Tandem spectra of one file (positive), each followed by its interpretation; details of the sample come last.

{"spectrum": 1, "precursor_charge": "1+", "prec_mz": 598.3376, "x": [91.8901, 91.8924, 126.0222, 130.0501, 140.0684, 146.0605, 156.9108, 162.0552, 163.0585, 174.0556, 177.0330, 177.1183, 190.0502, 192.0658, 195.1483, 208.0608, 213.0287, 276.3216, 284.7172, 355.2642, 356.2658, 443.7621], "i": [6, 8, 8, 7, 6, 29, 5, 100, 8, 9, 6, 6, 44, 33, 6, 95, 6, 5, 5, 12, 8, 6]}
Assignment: No annotation. It comes off at 4.6 min.

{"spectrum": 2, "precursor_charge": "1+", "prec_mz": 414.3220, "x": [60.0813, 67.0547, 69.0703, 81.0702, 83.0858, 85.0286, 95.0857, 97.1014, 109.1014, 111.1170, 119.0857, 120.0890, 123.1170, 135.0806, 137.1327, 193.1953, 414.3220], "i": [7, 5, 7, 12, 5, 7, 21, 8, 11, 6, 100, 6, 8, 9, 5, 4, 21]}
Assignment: The ion is C23H44NO5+. Confidence 1.00. It comes off at 4.6 min.
Peak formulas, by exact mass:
- 60.0813: C3H10N+
- 67.0547: C5H7+
- 69.0703: C5H9+
- 81.0702: C6H9+
- 83.0858: C6H11+
- 85.0286: C4H5O2+
- 95.0857: C7H11+
- 97.1014: C7H13+
- 109.1014: C8H13+
- 111.1170: C8H15+
- 119.0857: C9H11+
- 123.1170: C9H15+
- 135.0806: C9H11O+
- 137.1327: C10H17+
- 193.1953: C14H25+
- 414.3220: C23H44NO5+ (precursor)

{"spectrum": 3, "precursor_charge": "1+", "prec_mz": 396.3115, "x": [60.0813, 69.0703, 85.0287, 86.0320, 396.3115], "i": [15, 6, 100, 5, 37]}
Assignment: Level 3: CAR 16:2 | C23H41NO4 | [M+H]+. It comes off at 4.8 min.
Peak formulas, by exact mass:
- 60.0813: C3H10N+
- 69.0703: C5H9+
- 85.0287: C4H5O2+
- 396.3115: C23H42NO4+ (precursor)

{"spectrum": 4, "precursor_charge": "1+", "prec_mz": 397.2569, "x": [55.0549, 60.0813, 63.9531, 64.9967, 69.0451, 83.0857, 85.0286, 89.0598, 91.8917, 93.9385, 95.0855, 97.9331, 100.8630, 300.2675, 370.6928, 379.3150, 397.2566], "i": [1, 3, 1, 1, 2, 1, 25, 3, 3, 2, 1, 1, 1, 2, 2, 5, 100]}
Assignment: Likely formula C20H38O6 ([M+Na]+, ion C20H38NaO6+). Another ion of the same compound would help confirm this. Confidence 0.91. It comes off at 4.8 min.
Peak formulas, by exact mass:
- 55.0549: C4H7+
- 83.0857: C6H11+
- 85.0286: C4H5O2+
- 89.0598: C4H9O2+
- 95.0855: C7H11+
- 397.2566: C20H38NaO6+ (precursor)

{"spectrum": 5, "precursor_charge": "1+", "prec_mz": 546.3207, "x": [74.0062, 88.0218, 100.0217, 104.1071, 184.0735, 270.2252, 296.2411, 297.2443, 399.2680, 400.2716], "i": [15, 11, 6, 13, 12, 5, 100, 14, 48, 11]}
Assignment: No confident match or formula. It comes off at 5.0 min.

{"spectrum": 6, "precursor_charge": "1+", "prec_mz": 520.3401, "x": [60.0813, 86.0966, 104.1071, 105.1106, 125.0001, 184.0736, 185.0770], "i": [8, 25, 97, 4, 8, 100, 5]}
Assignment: The ion is C26H51NO7P+. Class: Glycerophospholipids. Confidence 1.00. It comes off at 5.0 min.
Peak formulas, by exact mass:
- 60.0813: C3H10N+
- 86.0966: C5H12N+
- 104.1071: C5H14NO+
- 125.0001: C2H6O4P+
- 184.0736: C5H15NO4P+

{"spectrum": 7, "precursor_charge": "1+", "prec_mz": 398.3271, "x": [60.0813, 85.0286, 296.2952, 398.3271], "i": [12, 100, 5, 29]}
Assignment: The ion is C23H44NO4+. Class: Fatty Acyls. Confidence 1.00. It comes off at 5.0 min.
Peak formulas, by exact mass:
- 60.0813: C3H10N+
- 85.0286: C4H5O2+
- 296.2952: C19H38NO+
- 398.3271: C23H44NO4+ (precursor)

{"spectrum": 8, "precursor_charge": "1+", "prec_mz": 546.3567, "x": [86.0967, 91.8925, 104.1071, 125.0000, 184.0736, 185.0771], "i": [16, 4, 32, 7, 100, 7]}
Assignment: Fragments are those of a lysophosphatidylcholine. Mass fits LPC 20:3, C28H52NO7P, as [M+H]+. Double-bond position and branching are not determined. It comes off at 5.1 min.
Peak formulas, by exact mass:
- 86.0967: C5H12N+
- 104.1071: C5H14NO+
- 125.0000: C2H6O4P+
- 184.0736: C5H15NO4P+

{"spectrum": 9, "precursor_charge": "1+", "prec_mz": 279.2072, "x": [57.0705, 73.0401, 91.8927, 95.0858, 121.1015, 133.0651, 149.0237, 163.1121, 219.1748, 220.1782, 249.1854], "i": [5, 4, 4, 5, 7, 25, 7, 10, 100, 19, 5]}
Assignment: Likely formula C16H26N2O2 ([M+H]+, ion C16H27N2O2+). Class: Benzene and substituted derivatives. Confidence 0.95. It comes off at 5.1 min.
Ranked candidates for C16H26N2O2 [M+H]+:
- (3,5-ditert-butyl-4-hydroxyphenyl)methylurea, CC(C)(C)c1cc(CNC(N)=O)cc(C(C)(C)C)c1O, p=33%
- CN(Cc1cc(C(C)(C)C)c(O)c(C(C)(C)C)c1)N=O (in silico), p=5%
- none of these, p=62%
Peak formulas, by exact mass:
- 57.0705: C4H9+
- 73.0401: C2H5N2O+
- 95.0858: C7H11+
- 121.1015: C9H13+
- 133.0651: C9H9O+
- 163.1121: C11H15O+
- 219.1748: C15H23O+ (CH4N2O lost)

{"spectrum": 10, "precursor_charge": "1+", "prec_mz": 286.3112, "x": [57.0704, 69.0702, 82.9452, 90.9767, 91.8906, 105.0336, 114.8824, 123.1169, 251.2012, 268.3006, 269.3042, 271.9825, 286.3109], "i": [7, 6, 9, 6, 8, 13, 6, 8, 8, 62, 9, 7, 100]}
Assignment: Likely formula C18H39NO ([M+H]+, ion C18H40NO+). Confidence 0.96. It comes off at 5.1 min.
Peak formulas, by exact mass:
- 57.0704: C4H9+
- 69.0702: C5H9+
- 123.1169: C9H15+
- 268.3006: C18H38N+ (H2O lost)
- 286.3109: C18H40NO+ (precursor)

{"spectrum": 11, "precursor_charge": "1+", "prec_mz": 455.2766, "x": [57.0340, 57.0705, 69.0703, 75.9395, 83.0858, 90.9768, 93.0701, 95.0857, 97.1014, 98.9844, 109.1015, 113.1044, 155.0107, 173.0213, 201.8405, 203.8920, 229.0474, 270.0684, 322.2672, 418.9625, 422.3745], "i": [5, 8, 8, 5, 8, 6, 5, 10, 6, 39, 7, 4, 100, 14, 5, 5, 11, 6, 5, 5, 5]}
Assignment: Likely formula C21H43O8P ([M+H]+, ion C21H44O8P+). Class: Glycerophospholipids. Confidence 0.95. It comes off at 5.1 min.
Peak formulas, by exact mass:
- 57.0340: C3H5O+
- 57.0705: C4H9+
- 69.0703: C5H9+
- 83.0858: C6H11+
- 93.0701: C7H9+
- 95.0857: C7H11+
- 97.1014: C7H13+
- 98.9844: H4O4P+
- 109.1015: C8H13+
- 155.0107: C3H8O5P+
- 173.0213: C3H10O6P+
- 229.0474: C6H14O7P+

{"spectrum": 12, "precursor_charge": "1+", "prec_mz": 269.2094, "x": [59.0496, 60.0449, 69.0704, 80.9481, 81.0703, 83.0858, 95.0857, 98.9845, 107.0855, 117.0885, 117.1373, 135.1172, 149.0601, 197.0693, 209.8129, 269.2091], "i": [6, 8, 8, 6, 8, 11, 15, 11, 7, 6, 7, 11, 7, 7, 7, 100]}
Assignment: Likely formula C14H30O3 ([M+Na]+, ion C14H30NaO3+). Class: Organooxygen compounds. Another ion of the same compound would help confirm this. Confidence 0.90. It comes off at 5.3 min.
Peak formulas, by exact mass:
- 59.0496: C3H7O+
- 69.0704: C5H9+
- 81.0703: C6H9+
- 83.0858: C6H11+
- 95.0857: C7H11+
- 107.0855: C8H11+
- 135.1172: C10H15+
- 269.2091: C14H30NaO3+ (precursor)

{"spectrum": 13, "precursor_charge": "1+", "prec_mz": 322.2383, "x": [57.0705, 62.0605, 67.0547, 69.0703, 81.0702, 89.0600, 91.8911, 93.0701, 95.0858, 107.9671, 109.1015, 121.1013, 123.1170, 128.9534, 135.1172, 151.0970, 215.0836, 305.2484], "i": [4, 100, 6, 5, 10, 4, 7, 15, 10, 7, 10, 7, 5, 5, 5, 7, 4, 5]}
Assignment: The ion is C19H32NO3+. Confidence 0.99. It comes off at 5.4 min.
Peak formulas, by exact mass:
- 57.0705: C4H9+
- 62.0605: C2H8NO+
- 67.0547: C5H7+
- 69.0703: C5H9+
- 81.0702: C6H9+
- 93.0701: C7H9+
- 95.0858: C7H11+
- 109.1015: C8H13+
- 121.1013: C9H13+
- 123.1170: C9H15+
- 135.1172: C10H15+

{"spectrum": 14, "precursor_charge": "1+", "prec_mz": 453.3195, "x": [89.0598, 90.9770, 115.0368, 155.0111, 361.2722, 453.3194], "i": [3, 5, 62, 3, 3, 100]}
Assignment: Likely formula C24H46O6 ([M+Na]+, ion C24H46NaO6+). Confidence 0.94. It comes off at 5.4 min.
Peak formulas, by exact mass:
- 115.0368: C3H8NaO3+
- 361.2722: C21H38NaO3+ (C3H8O3 lost)
- 453.3194: C24H46NaO6+ (precursor)

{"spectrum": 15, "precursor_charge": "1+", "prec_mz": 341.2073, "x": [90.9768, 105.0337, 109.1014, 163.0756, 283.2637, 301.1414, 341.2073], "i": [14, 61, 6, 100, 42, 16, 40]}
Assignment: Not annotated. It comes off at 5.7 min.

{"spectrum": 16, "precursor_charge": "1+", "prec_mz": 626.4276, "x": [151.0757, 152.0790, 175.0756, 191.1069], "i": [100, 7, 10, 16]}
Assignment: Likely formula C34H56O9 ([M+NH4]+, ion C34H60NO9+). Class: Prenol lipids. Confidence 0.98. It comes off at 5.7 min.
Peak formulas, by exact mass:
- 151.0757: C9H11O2+
- 175.0756: C11H11O2+
- 191.1069: C12H15O2+

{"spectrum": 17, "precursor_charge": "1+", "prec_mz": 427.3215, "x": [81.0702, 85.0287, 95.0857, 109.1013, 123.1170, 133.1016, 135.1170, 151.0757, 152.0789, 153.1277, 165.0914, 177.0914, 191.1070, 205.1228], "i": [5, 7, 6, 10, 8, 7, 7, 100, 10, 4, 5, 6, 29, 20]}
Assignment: The ion is C28H43O3+. Class: Prenol lipids. Confidence 1.00. It comes off at 5.7 min.
Ranked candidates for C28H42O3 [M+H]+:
- 13'-Hydroxy-gamma-tocotrienol, CC(=CCCC(C)=CCCC(C)=CCCC1(C)CCc2cc(O)c(C)c(C)c2O1)CO, p=13%
- CC(=CCCC1(C)CCc2cc(O)c(C)c(C)c2O1)CCC=C(C)CCC(=O)C(C)C (in silico), p=3%
- none of these, p=84%
Peak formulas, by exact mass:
- 81.0702: C6H9+
- 85.0287: C4H5O2+
- 95.0857: C7H11+
- 109.1013: C8H13+
- 123.1170: C9H15+
- 133.1016: C10H13+
- 135.1170: C10H15+
- 151.0757: C9H11O2+
- 153.1277: C10H17O+
- 165.0914: C10H13O2+
- 177.0914: C11H13O2+
- 191.1070: C12H15O2+
- 205.1228: C13H17O2+

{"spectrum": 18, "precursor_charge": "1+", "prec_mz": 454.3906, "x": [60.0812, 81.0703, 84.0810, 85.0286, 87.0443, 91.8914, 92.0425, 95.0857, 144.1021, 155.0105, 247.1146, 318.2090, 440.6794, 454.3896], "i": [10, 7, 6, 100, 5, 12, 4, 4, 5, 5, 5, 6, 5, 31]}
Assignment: The ion is C27H52NO4+. Class: Fatty Acyls. Confidence 1.00. It comes off at 5.9 min.
Peak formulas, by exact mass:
- 60.0812: C3H10N+
- 81.0703: C6H9+
- 84.0810: C5H10N+
- 85.0286: C4H5O2+
- 87.0443: C4H7O2+
- 95.0857: C7H11+
- 144.1021: C7H14NO2+
- 454.3896: C27H52NO4+ (precursor)

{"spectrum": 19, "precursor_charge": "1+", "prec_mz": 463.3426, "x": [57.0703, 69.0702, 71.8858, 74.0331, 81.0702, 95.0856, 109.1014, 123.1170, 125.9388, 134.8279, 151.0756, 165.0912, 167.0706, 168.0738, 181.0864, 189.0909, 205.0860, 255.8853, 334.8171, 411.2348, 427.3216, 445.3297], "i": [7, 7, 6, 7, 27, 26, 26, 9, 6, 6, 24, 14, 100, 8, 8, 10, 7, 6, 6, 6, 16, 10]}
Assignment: The ion is C28H47O5+. Confidence 0.98. It comes off at 6.0 min.
Peak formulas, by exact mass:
- 57.0703: C4H9+
- 69.0702: C5H9+
- 81.0702: C6H9+
- 95.0856: C7H11+
- 109.1014: C8H13+
- 123.1170: C9H15+
- 151.0756: C9H11O2+
- 165.0912: C10H13O2+
- 167.0706: C9H11O3+
- 181.0864: C10H13O3+
- 189.0909: C12H13O2+
- 205.0860: C12H13O3+
- 427.3216: C28H43O3+ (2 H2O lost)

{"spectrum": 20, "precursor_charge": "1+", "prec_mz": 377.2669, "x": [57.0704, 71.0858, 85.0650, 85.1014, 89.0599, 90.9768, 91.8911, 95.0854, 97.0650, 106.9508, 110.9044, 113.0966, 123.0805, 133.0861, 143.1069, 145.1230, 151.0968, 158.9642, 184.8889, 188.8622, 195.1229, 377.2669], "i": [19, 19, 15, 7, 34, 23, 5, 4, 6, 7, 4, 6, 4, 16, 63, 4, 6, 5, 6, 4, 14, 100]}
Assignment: The ion is C21H38NaO4+. Another ion of the same compound would help confirm this. Confidence 0.97. It comes off at 6.1 min.
Peak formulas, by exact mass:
- 57.0704: C4H9+
- 71.0858: C5H11+
- 85.0650: C5H9O+
- 85.1014: C6H13+
- 95.0854: C7H11+
- 97.0650: C6H9O+
- 113.0966: C7H13O+
- 123.0805: C8H11O+
- 143.1069: C8H15O2+
- 145.1230: C8H17O2+
- 151.0968: C6H15O4+
- 377.2669: C21H38NaO4+ (precursor)

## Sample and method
Organism: Mus musculus
MS platform: Q Exactive
Preparation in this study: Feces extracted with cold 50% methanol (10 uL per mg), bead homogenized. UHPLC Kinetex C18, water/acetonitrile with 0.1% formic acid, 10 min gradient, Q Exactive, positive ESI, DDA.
Material: feces
Method: C18 positive mode DDA Q Exactive
Dataset: Maternal Infant Mouse Antibiotics
